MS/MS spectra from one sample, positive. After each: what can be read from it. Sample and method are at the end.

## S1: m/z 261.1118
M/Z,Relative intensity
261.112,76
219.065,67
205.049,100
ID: Ion formula C15H17O4+; adduct and structure open. Estimated probability 1.00. Eluted at 372 s.
Annotated peaks: 205.049 = C11H9O4+ (C4H8 lost) | 219.065 = C12H11O4+ (C3H6 lost) | 261.112 = C15H17O4+ (precursor)

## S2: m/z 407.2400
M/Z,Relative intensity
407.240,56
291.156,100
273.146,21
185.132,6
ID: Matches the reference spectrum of [4,5-dihydroxy-3,4-bis(hydroxymethyl)-4a,8,8-trimethyl-5,6,7,8a-tetrahydro-1H-naphthalen-1-yl] hexanoate. Formula C21H36O6, ion [M+Na]+, structure CCCCCC(=O)OC1C=C(CO)C(O)(CO)C2(C)C(O)CCC(C)(C)C12. Eluted at 374 s.
Annotated peaks: 185.132 = C14H17+ | 273.146 = C15H22NaO3+ | 291.156 = C15H24NaO4+ | 407.240 = C21H36NaO6+ (precursor)

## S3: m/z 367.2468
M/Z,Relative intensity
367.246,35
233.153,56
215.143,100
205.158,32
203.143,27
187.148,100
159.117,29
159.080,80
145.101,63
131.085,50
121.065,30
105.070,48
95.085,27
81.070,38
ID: Likely formula C21H34O5 ([M+H]+, ion C21H35O5+). Likely class: Fatty Acyls. Estimated probability 0.97. Eluted at 374 s.
Annotated peaks: 81.070 = C6H9+ | 95.085 = C7H11+ | 105.070 = C8H9+ | 121.065 = C8H9O+ | 131.085 = C10H11+ | 145.101 = C11H13+ | 159.080 = C11H11O+ | 159.117 = C12H15+ | 187.148 = C14H19+ | 203.143 = C14H19O+ | 205.158 = C14H21O+ | 233.153 = C15H21O2+ | 367.246 = C21H35O5+ (precursor)
Ranked candidates: Nanangenine F, CCCCCC(=O)OC1C=C(C)C(O)(C=O)C2(C)C(O)CCC(C)(C)C12 as [M+H]+ 0.21 | CCCCCC(=O)OC1C=C(CO)C(O)(CO)C2(C)C(O)CCC(C)(C)C12 as [M+H-H2O]+ 0.15 | CCCCCC(=O)OCC1(CO)CC(=CC=C(C(C)C)C(C)C)C(=O)O1 as [M+H]+ 0.04 | CCCCCC(=O)OC1C=C(CO)C(O)(C=O)C2(C)CCCC(C)(C)C12 as [M+H]+ (in silico) 0.04 | none of these 0.56

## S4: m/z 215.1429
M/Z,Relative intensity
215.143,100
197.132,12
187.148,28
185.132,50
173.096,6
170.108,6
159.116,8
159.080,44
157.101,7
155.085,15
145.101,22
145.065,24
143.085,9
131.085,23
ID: Ion formula C15H19O+; adduct and structure open. Estimated probability 1.00. Eluted at 375 s.
Annotated peaks: 131.085 = C10H11+ (C5H8O lost) | 143.085 = C11H11+ (C4H8O lost) | 145.065 = C10H9O+ (C5H10 lost) | 145.101 = C11H13+ (C4H6O lost) | 155.085 = C12H11+ (C3H8O lost) | 157.101 = C12H13+ (C3H6O lost) | 159.080 = C11H11O+ (C4H8 lost) | 159.116 = C12H15+ (C3H4O lost) | 170.108 = C13H14+• | 173.096 = C12H13O+ (C3H6 lost) | 185.132 = C14H17+ (CH2O lost) | 187.148 = C14H19+ (CO lost) | 197.132 = C15H17+ (H2O lost) | 215.143 = C15H19O+ (precursor)

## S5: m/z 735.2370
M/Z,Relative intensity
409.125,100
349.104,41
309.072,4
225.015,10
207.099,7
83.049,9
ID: Ion formula C40H40NaO12+; adduct and structure open. Estimated probability 0.95. Eluted at 376 s.
Annotated peaks: 83.049 = C5H7O+ | 207.099 = C10H16NaO3+ | 225.015 = C11H6NaO4+ | 309.072 = C16H14NaO5+ | 349.104 = C19H18NaO5+ | 409.125 = C21H22NaO7+

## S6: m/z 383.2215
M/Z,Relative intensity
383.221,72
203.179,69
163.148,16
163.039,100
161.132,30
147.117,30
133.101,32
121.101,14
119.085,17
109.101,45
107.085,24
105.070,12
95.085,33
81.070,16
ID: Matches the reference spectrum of 7-[(6-hydroxy-5,5,8a-trimethyl-2-methylidene-3,4,4a,6,7,8-hexahydro-1H-naphthalen-1-yl)methoxy]chromen-2-one. Formula C24H30O4, ion [M+H]+, structure C=C1CCC2C(C)(C)C(O)CCC2(C)C1COc1ccc2ccc(=O)oc2c1. The spectrum does not separate it from 7-[(6-hydroxy-2,5,5,8a-tetramethyl-1,4,4a,6,7,8-hexahydronaphthalen-1-yl)methoxy]chromen-2-one (CC1=CCC2C(C)(C)C(O)CCC2(C)C1COc1ccc2ccc(=O)oc2c1). Eluted at 377 s.
Annotated peaks: 81.070 = C6H9+ | 95.085 = C7H11+ | 105.070 = C8H9+ | 107.085 = C8H11+ | 109.101 = C8H13+ | 119.085 = C9H11+ | 121.101 = C9H13+ | 133.101 = C10H13+ | 147.117 = C11H15+ | 161.132 = C12H17+ | 163.039 = C9H7O3+ | 163.148 = C12H19+ | 203.179 = C15H23+ | 383.221 = C24H31O4+ (precursor)

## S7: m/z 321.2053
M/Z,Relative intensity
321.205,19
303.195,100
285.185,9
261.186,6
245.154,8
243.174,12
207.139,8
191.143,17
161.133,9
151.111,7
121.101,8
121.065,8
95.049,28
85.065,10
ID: Likely formula C19H28O4 ([M+H]+, ion C19H29O4+). Estimated probability 0.80. Eluted at 377 s.
Annotated peaks: 85.065 = C5H9O+ | 95.049 = C6H7O+ | 121.065 = C8H9O+ | 121.101 = C9H13+ | 151.111 = C10H15O+ | 161.133 = C12H17+ | 191.143 = C13H19O+ | 243.174 = C17H23O+ (C2H6O3 lost) | 245.154 = C16H21O2+ (C3H8O2 lost) | 285.185 = C19H25O2+ (2 H2O lost) | 303.195 = C19H27O3+ (H2O lost) | 321.205 = C19H29O4+ (precursor)

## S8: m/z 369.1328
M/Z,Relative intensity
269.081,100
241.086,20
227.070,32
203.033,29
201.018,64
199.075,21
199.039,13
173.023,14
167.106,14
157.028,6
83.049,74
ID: Ion formula C21H21O6+; adduct and structure open. Estimated probability 1.00. Eluted at 377 s.
Annotated peaks: 83.049 = C5H7O+ | 167.106 = C10H15O2+ | 199.039 = C12H7O3+ | 199.075 = C13H11O2+ | 203.033 = C11H7O4+ | 227.070 = C14H11O3+ | 241.086 = C15H13O3+ | 269.081 = C16H13O4+

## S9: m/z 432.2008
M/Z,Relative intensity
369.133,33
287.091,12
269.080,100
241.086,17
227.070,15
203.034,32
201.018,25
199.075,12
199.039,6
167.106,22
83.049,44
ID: Likely formula C23H26O7 ([M+NH4]+, ion C23H30NO7+). Estimated probability 1.00. Eluted at 378 s.
Annotated peaks: 83.049 = C5H7O+ | 167.106 = C10H15O2+ | 199.039 = C12H7O3+ | 199.075 = C13H11O2+ | 203.034 = C11H7O4+ | 227.070 = C14H11O3+ | 241.086 = C15H13O3+ | 269.080 = C16H13O4+ | 287.091 = C16H15O5+ | 369.133 = C21H21O6+ (C2H9NO lost)
Ranked candidates for C23H26O7 [M+NH4]+: CC=C(C)C(=O)OC(COc1c2occc2cc2ccc(=O)oc12)C(C)(C)OCC (in silico) 0.17 | none of these 0.83

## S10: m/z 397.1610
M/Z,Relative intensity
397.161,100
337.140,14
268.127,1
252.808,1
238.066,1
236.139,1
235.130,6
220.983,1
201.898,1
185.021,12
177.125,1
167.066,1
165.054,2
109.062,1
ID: Likely formula C21H26O6 ([M+Na]+, ion C21H26NaO6+). Likely class: Coumarins and derivatives. Estimated probability 0.99. Eluted at 380 s.
Annotated peaks: 109.062 = C5H10NaO+ | 165.054 = C9H9O3+ | 177.125 = C10H18NaO+ | 185.021 = C9H6NaO3+ | 235.130 = C12H20NaO3+ | 337.140 = C19H22NaO4+ (C2H4O2 lost) | 397.161 = C21H26NaO6+ (precursor)
Ranked candidates for C21H26O6 [M+Na]+: CC(=O)OC(C)(C)C(O)CCC(C)=CCOc1ccc2ccc(=O)oc2c1 (in silico) 0.10 | CC(=O)OC(CCC(C)=CCOc1ccc2ccc(=O)oc2c1)C(C)(C)O (in silico) 0.09 | none of these 0.81

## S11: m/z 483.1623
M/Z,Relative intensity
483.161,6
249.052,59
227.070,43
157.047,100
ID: Likely formula C24H28O9 ([M+Na]+, ion C24H28NaO9+). Likely class: Coumarins and derivatives. Estimated probability 0.99. Eluted at 383 s.
Annotated peaks: 157.047 = C5H10NaO4+ | 227.070 = C14H11O3+ | 249.052 = C14H10NaO3+ | 483.161 = C24H28NaO9+ (precursor)

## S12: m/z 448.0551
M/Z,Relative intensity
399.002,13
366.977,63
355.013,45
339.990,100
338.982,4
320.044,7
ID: Likely formula C18H16Cl2O8 ([M+NH4]+, ion C18H20Cl2NO8+). Likely class: Benzene and substituted derivatives. Estimated probability 0.94. Eluted at 387 s.
Annotated peaks: 320.044 = C13H16Cl2NO4+ | 338.982 = C15H9Cl2O5+ | 339.990 = C15H10Cl2O5+• | 355.013 = C16H13Cl2O5+ (C2H7NO3 lost) | 366.977 = C16H9Cl2O6+ (C2H11NO2 lost) | 399.002 = C17H13Cl2O7+ (CH7NO lost)
Ranked candidates for C18H16Cl2O8 [M+NH4]+: methyl dichloroasterrate, COC(=O)c1cc(O)cc(OC)c1Oc1c(Cl)c(C)c(Cl)c(O)c1C(=O)OC 0.10 | none of these 0.90

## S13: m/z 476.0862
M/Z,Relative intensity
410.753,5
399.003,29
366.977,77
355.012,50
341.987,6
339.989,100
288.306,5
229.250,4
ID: Likely formula C20H20Cl2O8 ([M+NH4]+, ion C20H24Cl2NO8+). Estimated probability 0.92. Eluted at 388 s.
Annotated peaks: 339.989 = C15H10Cl2O5+• | 355.012 = C16H13Cl2O5+ | 399.003 = C17H13Cl2O7+ (C3H11NO lost)
Ranked candidates for C20H20Cl2O8 [M+NH4]+: CCCOC(=O)c1c(O)c(Cl)c(C)c(Cl)c1Oc1c(OC)cc(O)cc1C(=O)OC (in silico) 0.18 | none of these 0.82

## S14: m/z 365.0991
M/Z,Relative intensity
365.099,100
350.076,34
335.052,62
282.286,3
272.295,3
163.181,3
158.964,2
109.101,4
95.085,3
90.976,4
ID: Likely formula C19H18O6 ([M+Na]+, ion C19H18NaO6+). Estimated probability 0.95. Eluted at 389 s.
Annotated peaks: 95.085 = C7H11+ | 109.101 = C8H13+ | 335.052 = C17H12NaO6+ (C2H6 lost) | 350.076 = C18H15NaO6+• | 365.099 = C19H18NaO6+ (precursor)
Ranked candidates for C19H18O6 [M+Na]+: Scutellarein tetramethyl ether, COc1ccc(-c2cc(=O)c3c(OC)c(OC)c(OC)cc3o2)cc1 0.29 | 6-Demethoxytangeretin, COc1ccc(-c2cc(=O)c3c(OC)cc(OC)c(OC)c3o2)cc1 0.07 | 2-(4-hydroxy-3-methylphenyl)-5,6,7-trimethoxychromen-4-one, COc1cc2oc(-c3ccc(O)c(C)c3)cc(=O)c2c(OC)c1OC 0.05 | COc1cc(OC)c2c(=O)cc(-c3ccc(OC)c(OC)c3)oc2c1 0.03 | none of these 0.56

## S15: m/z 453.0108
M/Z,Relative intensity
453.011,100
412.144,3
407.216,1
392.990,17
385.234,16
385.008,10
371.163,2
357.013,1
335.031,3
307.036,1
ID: Likely formula C18H16Cl2O8 ([M+Na]+, ion C18H16Cl2NaO8+). Estimated probability 0.97. Eluted at 391 s.
Annotated peaks: 307.036 = C15H12ClO5+ | 335.031 = C16H12ClO6+ | 392.990 = C16H12Cl2NaO6+ (C2H4O2 lost) | 453.011 = C18H16Cl2NaO8+ (precursor)
Ranked candidates for C18H16Cl2O8 [M+Na]+: methyl dichloroasterrate, COC(=O)c1cc(O)cc(OC)c1Oc1c(Cl)c(C)c(Cl)c(O)c1C(=O)OC 0.30 | none of these 0.70

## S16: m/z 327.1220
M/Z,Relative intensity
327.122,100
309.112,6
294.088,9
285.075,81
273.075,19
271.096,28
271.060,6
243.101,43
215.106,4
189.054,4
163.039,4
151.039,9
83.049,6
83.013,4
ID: Level 3: C19H18O5 | [M+H]+ | Unguinol or isomer | Cc1c(O)cc(C(C)=CC)c2c1OC(=O)c1c(C)cc(O)cc1O2. Eluted at 392 s.
Annotated peaks: 83.013 = C4H3O2+ | 151.039 = C8H7O3+ | 189.054 = C11H9O3+ | 215.106 = C14H15O2+ | 243.101 = C15H15O3+ (C4H4O2 lost) | 271.060 = C15H11O5+ (C4H8 lost) | 271.096 = C16H15O4+ (C3H4O lost) | 273.075 = C15H13O5+ (C4H6 lost) | 285.075 = C16H13O5+ (C3H6 lost) | 294.088 = C18H14O4+• | 309.112 = C19H17O4+ (H2O lost) | 327.122 = C19H19O5+ (precursor)

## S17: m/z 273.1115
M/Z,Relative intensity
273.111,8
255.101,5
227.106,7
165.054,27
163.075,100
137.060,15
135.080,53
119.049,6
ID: Putatively Angolensin (r) (C16H16O4, [M+H]+): COc1ccc(C(C)C(=O)c2ccc(O)cc2O)cc1. Eluted at 393 s.
Annotated peaks: 119.049 = C8H7O+ | 135.080 = C9H11O+ (piece *C(C)c1ccc(OC)cc1) | 137.060 = C8H9O2+ | 163.075 = C10H11O2+ (piece *C(=O)C(C)c1ccc(OC)cc1) | 165.054 = C9H9O3+ (piece *C(C)C(=O)c1ccc(O)cc1O) | 227.106 = C15H15O2+ (CH2O2 lost) | 255.101 = C16H15O3+ (H2O lost) | 273.111 = C16H17O4+ (precursor)

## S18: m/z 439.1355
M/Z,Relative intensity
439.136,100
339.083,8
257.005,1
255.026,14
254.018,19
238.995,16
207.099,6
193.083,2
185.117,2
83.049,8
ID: Likely formula C22H24O8 ([M+Na]+, ion C22H24NaO8+). Estimated probability 0.99. Eluted at 394 s.
Annotated peaks: 83.049 = C5H7O+ | 185.117 = C10H17O3+ | 193.083 = C9H14NaO3+ | 207.099 = C10H16NaO3+ | 254.018 = C12H7NaO5+• | 255.026 = C12H8NaO5+ | 257.005 = C11H6NaO6+ | 339.083 = C17H16NaO6+ | 439.136 = C22H24NaO8+ (precursor)
Ranked candidates for C22H24O8 [M+Na]+: CC=C(C)C(=O)OC(COc1c2occc2c(OC)c2ccc(=O)oc12)C(C)(C)O 0.27 | 7H-Furo[3,2-g][1]benzopyran, 2-butenoic acid deriv., CC=C(C)C(=O)OC(COc1c2ccoc2c(OC)c2oc(=O)ccc12)C(C)(C)O 0.25 | none of these 0.48

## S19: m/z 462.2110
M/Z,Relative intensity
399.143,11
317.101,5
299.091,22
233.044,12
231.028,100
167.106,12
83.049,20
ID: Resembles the [M+NH4]+ spectrum of [3-hydroxy-1-(4-methoxy-7-oxofuro[3,2-g]chromen-9-yl)oxy-3-methylbutan-2-yl] (E)-2-methylbut-2-enoate (CC=C(C)C(=O)OC(COc1c2occc2c(OC)c2ccc(=O)oc12)C(C)(C)O, m/z 434.1809); the precursor differs by +C2H4. 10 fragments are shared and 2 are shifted. Likely C24H28O8, observed as [M+NH4]+. The scaffold is a hypothesis. Eluted at 395 s.
Annotated peaks: 83.049 = C5H7O+ | 167.106 = C10H15O2+ | 231.028 = C12H7O5+ | 233.044 = C12H9O5+ | 299.091 = C17H15O5+ | 317.101 = C17H17O6+ | 399.143 = C22H23O7+ (C2H9NO lost)

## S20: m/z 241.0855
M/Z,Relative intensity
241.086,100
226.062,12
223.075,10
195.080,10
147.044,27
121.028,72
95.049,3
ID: [M+H]+ of 4'-Hydroxyflavanone (C15H12O3); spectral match. c1(C2CC(=O)c3ccccc3O2)ccc(O)cc1 The spectrum does not separate it from 2',4-Dihydroxychalcone (O=C(C=Cc1ccc(O)cc1)c1ccccc1O). Eluted at 396 s.
Annotated peaks: 121.028 = C7H5O2+ | 147.044 = C9H7O2+ (C6H6O lost) | 195.080 = C14H11O+ (CH2O2 lost) | 223.075 = C15H11O2+ (H2O lost) | 226.062 = C14H10O3+• | 241.086 = C15H13O3+ (precursor)

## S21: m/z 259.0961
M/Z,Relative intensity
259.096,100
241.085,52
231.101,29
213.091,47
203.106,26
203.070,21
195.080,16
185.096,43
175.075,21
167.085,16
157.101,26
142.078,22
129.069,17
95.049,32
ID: Ion formula C15H15O4+; adduct and structure open. Estimated probability 1.00. Eluted at 397 s.
Annotated peaks: 95.049 = C6H7O+ | 129.069 = C10H9+ | 142.078 = C11H10+• | 157.101 = C12H13+ | 167.085 = C13H11+ (C2H4O4 lost) | 175.075 = C11H11O2+ (C4H4O2 lost) | 185.096 = C13H13O+ (C2H2O3 lost) | 195.080 = C14H11O+ (CH2O2 + H2O lost) | 203.070 = C12H11O3+ (C3H4O lost) | 203.106 = C13H15O2+ (C2O2 lost) | 213.091 = C14H13O2+ (CH2O2 lost) | 231.101 = C14H15O3+ (CO lost) | 241.085 = C15H13O3+ (H2O lost) | 259.096 = C15H15O4+ (precursor)

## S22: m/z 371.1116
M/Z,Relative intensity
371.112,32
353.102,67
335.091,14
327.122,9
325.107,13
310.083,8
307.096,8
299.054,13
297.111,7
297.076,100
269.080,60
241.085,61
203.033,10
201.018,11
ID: [M+H]+ of C20H18O7. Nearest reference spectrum 1-[(Z)-but-2-en-2-yl]-3,9-dihydroxy-4,7-dimethyl-6-oxobenzo[b][1,4]benzodioxepine-2-carboxylic acid, CC=C(C)c1c2c(c(C)c(O)c1C(=O)O)OC(=O)c1c(C)cc(O)cc1O2; the fit is partial, so an isomer is as likely. Eluted at 397 s.
Annotated peaks: 241.085 = C15H13O3+ | 269.080 = C16H13O4+ | 297.076 = C17H13O5+ (C3H6O2 lost) | 299.054 = C16H11O6+ (C4H8O lost) | 325.107 = C19H17O5+ (CH2O2 lost) | 335.091 = C20H15O5+ (2 H2O lost) | 353.102 = C20H17O6+ (H2O lost) | 371.112 = C20H19O7+ (precursor)

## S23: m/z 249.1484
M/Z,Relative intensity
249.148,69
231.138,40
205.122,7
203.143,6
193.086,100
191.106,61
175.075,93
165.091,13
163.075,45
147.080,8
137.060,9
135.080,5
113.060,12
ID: Ion formula C15H21O3+; adduct and structure open. Estimated probability 1.00. Eluted at 401 s.
Annotated peaks: 113.060 = C6H9O2+ | 135.080 = C9H11O+ | 137.060 = C8H9O2+ | 147.080 = C10H11O+ | 163.075 = C10H11O2+ (C5H10O lost) | 165.091 = C10H13O2+ (C5H8O lost) | 175.075 = C11H11O2+ (C4H10O lost) | 191.106 = C12H15O2+ (C3H6O lost) | 193.086 = C11H13O3+ (C4H8 lost) | 203.143 = C14H19O+ (CH2O2 lost) | 205.122 = C13H17O2+ (C2H4O lost) | 231.138 = C15H19O2+ (H2O lost) | 249.148 = C15H21O3+ (precursor)

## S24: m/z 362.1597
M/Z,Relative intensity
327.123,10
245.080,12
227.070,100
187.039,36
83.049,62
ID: Ion formula C19H24NO6+; adduct and structure open. Estimated probability 1.00. Eluted at 404 s.
Annotated peaks: 83.049 = C5H7O+ | 187.039 = C11H7O3+ | 227.070 = C14H11O3+ | 245.080 = C14H13O4+ | 327.123 = C19H19O5+ (H2O + NH3 lost)

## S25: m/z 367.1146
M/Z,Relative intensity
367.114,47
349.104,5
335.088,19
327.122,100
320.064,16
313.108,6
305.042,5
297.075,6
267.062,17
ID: Likely formula C19H20O6 ([M+Na]+, ion C19H20NaO6+). Estimated probability 0.94. Eluted at 411 s.
Annotated peaks: 267.062 = C14H12NaO4+ | 297.075 = C17H13O5+ (C2H7NaO lost) | 313.108 = C18H17O5+ (CH3NaO lost) | 327.122 = C19H19O5+ (HNaO lost) | 335.088 = C18H16NaO5+ (CH4O lost) | 349.104 = C19H18NaO5+ (H2O lost) | 367.114 = C19H20NaO6+ (precursor)

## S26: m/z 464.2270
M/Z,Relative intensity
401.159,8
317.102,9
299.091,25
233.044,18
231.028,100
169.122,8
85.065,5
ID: Likely formula C24H30O8 ([M+NH4]+, ion C24H34NO8+). Estimated probability 0.99. Eluted at 412 s.
Annotated peaks: 85.065 = C5H9O+ | 169.122 = C10H17O2+ | 231.028 = C12H7O5+ | 233.044 = C12H9O5+ | 317.102 = C17H17O6+ | 401.159 = C22H25O7+ (C2H9NO lost)
Ranked candidates for C24H30O8 [M+NH4]+: CCOC(C)(C)C(COc1c2occc2c(OC)c2ccc(=O)oc12)OC(=O)CC(C)C (in silico) 0.22 | none of these 0.78

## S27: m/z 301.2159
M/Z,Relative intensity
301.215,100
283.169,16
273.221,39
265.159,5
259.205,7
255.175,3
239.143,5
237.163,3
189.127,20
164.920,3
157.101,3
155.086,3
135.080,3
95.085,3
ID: Ion formula C20H29O2+; adduct and structure open. Estimated probability 1.00. Eluted at 416 s.
Annotated peaks: 95.085 = C7H11+ | 135.080 = C9H11O+ | 155.086 = C12H11+ | 157.101 = C12H13+ | 189.127 = C13H17O+ | 237.163 = C18H21+ (C2H8O2 lost) | 239.143 = C17H19O+ (C3H10O lost) | 255.175 = C18H23O+ (C2H6O lost) | 259.205 = C18H27O+ (C2H2O lost) | 273.221 = C19H29O+ (CO lost) | 301.215 = C20H29O2+ (precursor)

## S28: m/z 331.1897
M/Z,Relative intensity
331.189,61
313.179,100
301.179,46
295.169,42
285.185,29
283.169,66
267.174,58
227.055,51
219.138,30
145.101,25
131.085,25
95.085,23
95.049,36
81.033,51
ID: Ion formula C20H27O4+; adduct and structure open. Estimated probability 0.99. Eluted at 416 s.
Annotated peaks: 81.033 = C5H5O+ | 95.049 = C6H7O+ | 95.085 = C7H11+ | 131.085 = C10H11+ | 145.101 = C11H13+ | 219.138 = C14H19O2+ | 267.174 = C19H23O+ (CH2O2 + H2O lost) | 283.169 = C19H23O2+ (CH4O2 lost) | 285.185 = C19H25O2+ (CH2O2 lost) | 295.169 = C20H23O2+ (2 H2O lost) | 301.179 = C19H25O3+ (CH2O lost) | 313.179 = C20H25O3+ (H2O lost) | 331.189 = C20H27O4+ (precursor)
Ranked candidates for C20H26O4 [M+H]+: Dehydrohautriwaic acid, CC1CCC2(CO)C(C(=O)O)=CC=CC2C1(C)CCc1ccoc1 0.25 | none of these 0.75

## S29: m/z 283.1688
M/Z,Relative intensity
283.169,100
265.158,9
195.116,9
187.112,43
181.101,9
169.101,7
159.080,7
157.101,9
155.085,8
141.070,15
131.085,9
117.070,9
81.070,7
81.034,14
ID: Ion formula C19H23O2+; adduct and structure open. Estimated probability 0.99. Eluted at 416 s.
Annotated peaks: 81.034 = C5H5O+ | 81.070 = C6H9+ | 117.070 = C9H9+ | 131.085 = C10H11+ | 141.070 = C11H9+ | 155.085 = C12H11+ | 157.101 = C12H13+ | 159.080 = C11H11O+ | 169.101 = C13H13+ | 181.101 = C14H13+ | 187.112 = C13H15O+ (C6H8O lost) | 195.116 = C15H15+ (C4H8O2 lost) | 265.158 = C19H21O+ (H2O lost) | 283.169 = C19H23O2+ (precursor)

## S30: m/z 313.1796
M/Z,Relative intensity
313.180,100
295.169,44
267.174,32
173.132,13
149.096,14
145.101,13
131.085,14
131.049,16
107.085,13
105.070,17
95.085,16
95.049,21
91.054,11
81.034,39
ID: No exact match. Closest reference: 1-Naphthalenecarboxylic acid, 5-[2-(3-furanyl)ethyl]decahydro-1,4a-dimethyl-6-methylene-, (1S,4aS,5R)-, C=C1CCC2C(C)(C(=O)O)CCCC2(C)C1CCc1ccoc1 ([M+H]+ 317.2111), shifted by -4.0313 (-H4). (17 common, 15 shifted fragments) Likely C20H24O3, observed as [M+H]+. Likely change: four fewer hydrogens (two more double bonds or rings). The formula is firmer than the structure. May be an in-source fragment of S28. Eluted at 417 s.
Annotated peaks: 81.034 = C5H5O+ | 91.054 = C7H7+ | 95.049 = C6H7O+ | 95.085 = C7H11+ | 105.070 = C8H9+ | 107.085 = C8H11+ | 131.049 = C9H7O+ | 131.085 = C10H11+ | 145.101 = C11H13+ | 149.096 = C10H13O+ | 173.132 = C13H17+ | 267.174 = C19H23O+ (CH2O2 lost) | 295.169 = C20H23O2+ (H2O lost) | 313.180 = C20H25O3+ (precursor)

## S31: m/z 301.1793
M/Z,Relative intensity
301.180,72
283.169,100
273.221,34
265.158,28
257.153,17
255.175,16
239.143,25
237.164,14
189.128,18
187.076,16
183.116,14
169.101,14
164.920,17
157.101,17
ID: Ion formula C19H25O3+; adduct and structure open. Estimated probability 1.00. Eluted at 418 s.
Annotated peaks: 157.101 = C12H13+ | 169.101 = C13H13+ | 183.116 = C14H15+ | 187.076 = C12H11O2+ | 189.128 = C13H17O+ | 237.164 = C18H21+ (CH2O2 + H2O lost) | 239.143 = C17H19O+ (C2H6O2 lost) | 255.175 = C18H23O+ (CH2O2 lost) | 257.153 = C17H21O2+ (C2H4O lost) | 265.158 = C19H21O+ (2 H2O lost) | 283.169 = C19H23O2+ (H2O lost) | 301.180 = C19H25O3+ (precursor)

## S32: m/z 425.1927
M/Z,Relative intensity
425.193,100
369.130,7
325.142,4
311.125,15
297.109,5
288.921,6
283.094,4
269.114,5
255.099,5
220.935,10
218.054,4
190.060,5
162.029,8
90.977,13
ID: Likely formula C23H30O6 ([M+Na]+, ion C23H30NaO6+). Estimated probability 0.91. Eluted at 422 s.
Annotated peaks: 162.029 = C7H7NaO3+• | 190.060 = C9H11NaO3+• | 218.054 = C10H11NaO4+• | 255.099 = C14H16NaO3+ | 269.114 = C15H18NaO3+ | 283.094 = C15H16NaO4+ | 297.109 = C16H18NaO4+ | 311.125 = C17H20NaO4+ | 325.142 = C18H22NaO4+ | 369.130 = C19H22NaO6+ (C4H8 lost) | 425.193 = C23H30NaO6+ (precursor)
Ranked candidates for C23H30O6 [M+Na]+: Citreoviridin, COc1cc(=O)oc(C=CC=CC=CC(C)=CC2(C)OC(C)C(C)(O)C2O)c1C 0.06 | COc1cc(=O)oc(C2(C)OC2C(C)=CC(C)=CC2(C)OC(C)C3(C)OC23)c1C 0.03 | COc1cc(=O)oc(C(C)=CC(C)=CC(C)=CC2(CO)OC(C)C3(C)OC23)c1C (in silico) 0.03 | COc1cc(=O)oc(C(C)=CC(C)=CC2(C)OC2C2(C)OC(C)C3(C)OC32)c1C (in silico) 0.03 | none of these 0.85

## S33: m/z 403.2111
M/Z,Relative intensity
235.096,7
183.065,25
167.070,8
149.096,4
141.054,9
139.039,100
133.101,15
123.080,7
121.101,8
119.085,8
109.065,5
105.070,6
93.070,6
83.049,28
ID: Ion formula C23H31O6+; adduct and structure open. Estimated probability 1.00. Eluted at 423 s.
Annotated peaks: 83.049 = C5H7O+ | 93.070 = C7H9+ | 105.070 = C8H9+ | 109.065 = C7H9O+ | 119.085 = C9H11+ | 121.101 = C9H13+ | 123.080 = C8H11O+ | 133.101 = C10H13+ | 139.039 = C7H7O3+ | 141.054 = C7H9O3+ | 149.096 = C10H13O+ | 167.070 = C9H11O3+ | 183.065 = C9H11O4+ | 235.096 = C13H15O4+

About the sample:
Mass spectrometer: Q Exactive
Study design: A natural product standard mixture of about 300 compounds was analysed by LC-MS/MS with post-column infusion of sodium acetate, ammonium acetate or water as control. The design tests whether adduct ion abundances respond to the infused salt, validating ion identity molecular networking.
Treatment: post-column sodium acetate
Material: NIH natural product standard mixture
Data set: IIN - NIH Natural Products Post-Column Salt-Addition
